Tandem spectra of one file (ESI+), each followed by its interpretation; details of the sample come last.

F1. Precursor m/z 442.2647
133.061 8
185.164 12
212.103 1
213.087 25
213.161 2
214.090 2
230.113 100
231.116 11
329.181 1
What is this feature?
C20H36N5O6+; most likely C20H35N5O6 as [M+H]+. No structure assigned. (p = 1.00). Retention time: 3.3 min.
Structure candidates for C20H35N5O6 [M+H]+, most likely first: CCC(C)C(N)C(=O)NC(C(=O)N1CCCC1C(=O)NC(CC(N)=O)C(=O)O)C(C)C (in silico), p=10%; CC(C)CC(N)C(=O)NC(C(=O)N1CCCC1C(=O)NC(CC(N)=O)C(=O)O)C(C)C (in silico), p=7%; something else, p=83%
Peak assignments: 230.113 C9H16N3O4+; 213.087 C9H13N2O4+; 185.164 C10H21N2O+; 133.061 C4H9N2O3+

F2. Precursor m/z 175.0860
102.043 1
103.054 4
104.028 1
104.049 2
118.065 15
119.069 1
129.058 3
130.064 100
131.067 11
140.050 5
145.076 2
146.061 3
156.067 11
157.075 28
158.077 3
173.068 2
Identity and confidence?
C10H11N2O+; most likely C10H10N2O as [M+H]+. No structure assigned. (p = 0.99). Retention time: 3.4 min.
Structure candidates for C10H10N2O [M+H]+, most likely first: 2-amino-1-(1H-indol-3-yl)ethanone, NCC(=O)c1c[nH]c2ccccc12, p=17%; something else, p=83%
Peak assignments: 157.075 C10H9N2+ loss of H2O; 156.067 C10H8N2+•; 130.064 C9H8N+ loss of CH3NO; 118.065 C8H8N+ loss of C2H3NO

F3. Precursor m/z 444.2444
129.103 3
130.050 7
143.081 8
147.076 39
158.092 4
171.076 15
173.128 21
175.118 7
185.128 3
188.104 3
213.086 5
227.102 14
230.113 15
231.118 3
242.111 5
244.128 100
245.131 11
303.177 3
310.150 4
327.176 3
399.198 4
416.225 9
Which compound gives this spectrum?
C19H34N5O7+; most likely C19H33N5O7 as [M+H]+. No structure assigned. (p = 0.95). Retention time: 3.5 min.
Structure candidates for C19H33N5O7 [M+H]+, most likely first: CCC(C)C(NC(=O)C(N)CO)C(=O)N1CCCC1C(=O)NC(CCC(N)=O)C(=O)O (in silico), p=13%; CC(C)CC(NC(=O)C(N)CO)C(=O)N1CCCC1C(=O)NC(CCC(N)=O)C(=O)O (in silico), p=6%; something else, p=81%
Peak assignments: 244.128 C10H18N3O4+; 230.113 C9H16N3O4+; 227.102 C10H15N2O4+; 213.086 C9H13N2O4+; 175.118 C6H15N4O2+; 173.128 C8H17N2O2+; 171.076 C7H11N2O3+; 147.076 C5H11N2O3+; 143.081 C6H11N2O2+; 130.050 C5H8NO3+

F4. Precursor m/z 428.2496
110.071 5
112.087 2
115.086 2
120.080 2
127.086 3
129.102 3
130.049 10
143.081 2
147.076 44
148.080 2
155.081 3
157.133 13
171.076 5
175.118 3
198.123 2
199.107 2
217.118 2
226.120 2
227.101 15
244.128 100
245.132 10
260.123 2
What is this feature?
C19H34N5O6+; most likely C19H33N5O6 as [M+H]+. No structure assigned. Likely class: Polypeptides. (p = 1.00). Retention time: 3.6 min.
Structure candidates for C19H33N5O6 [M+H]+, most likely first: CCC(C)C(NC(=O)C(C)N)C(=O)N1CCCC1C(=O)NC(CCC(N)=O)C(=O)O (in silico), p=13%; CC(C)CC(NC(=O)C(C)N)C(=O)N1CCCC1C(=O)NC(CCC(N)=O)C(=O)O (in silico), p=8%; something else, p=79%
Peak assignments: 244.128 C10H18N3O4+ loss of C9H16N2O2; 227.101 C10H15N2O4+; 171.076 C7H11N2O3+; 157.133 C8H17N2O+; 147.076 C5H11N2O3+; 130.049 C5H8NO3+; 110.071 C5H8N3+

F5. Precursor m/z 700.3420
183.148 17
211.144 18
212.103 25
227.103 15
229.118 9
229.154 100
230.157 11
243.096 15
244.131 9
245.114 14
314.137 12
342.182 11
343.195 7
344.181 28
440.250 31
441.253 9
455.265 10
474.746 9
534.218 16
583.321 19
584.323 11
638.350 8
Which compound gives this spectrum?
Formula only (level 4): C38H46FN7O3S, [M+H]+. Retention time: 5.5 min.
Peak assignments: 638.350 C38H45FN5O3+ loss of H2N2S; 344.181 C16H22N7O2+; 245.114 C11H13N6O+; 244.131 C8H15FN7O+; 243.096 C11H16FN2OS+; 229.154 C11H21N2O3+; 229.118 C11H13N6+; 227.103 C11H11N6+; 212.103 C9H14N3O3+; 183.148 C10H19N2O+

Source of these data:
Sample origin: Cutibacterium acnes
Acquired on: maXis
Preparation in this study: Supernatant adsorbed on XAD16 resin (4 h shaking), eluted with methanol, freeze-dried, resuspended; UPLC C18 (Kinetex 50x2.1 mm), maXis Q-TOF, ESI positive.
Method: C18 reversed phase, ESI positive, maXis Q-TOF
Strain: KPA171202
Medium: BHI liquid medium
Treatment: monoculture
Material: culture supernatant XAD16 extract
Setting: anaerobic culture
Title: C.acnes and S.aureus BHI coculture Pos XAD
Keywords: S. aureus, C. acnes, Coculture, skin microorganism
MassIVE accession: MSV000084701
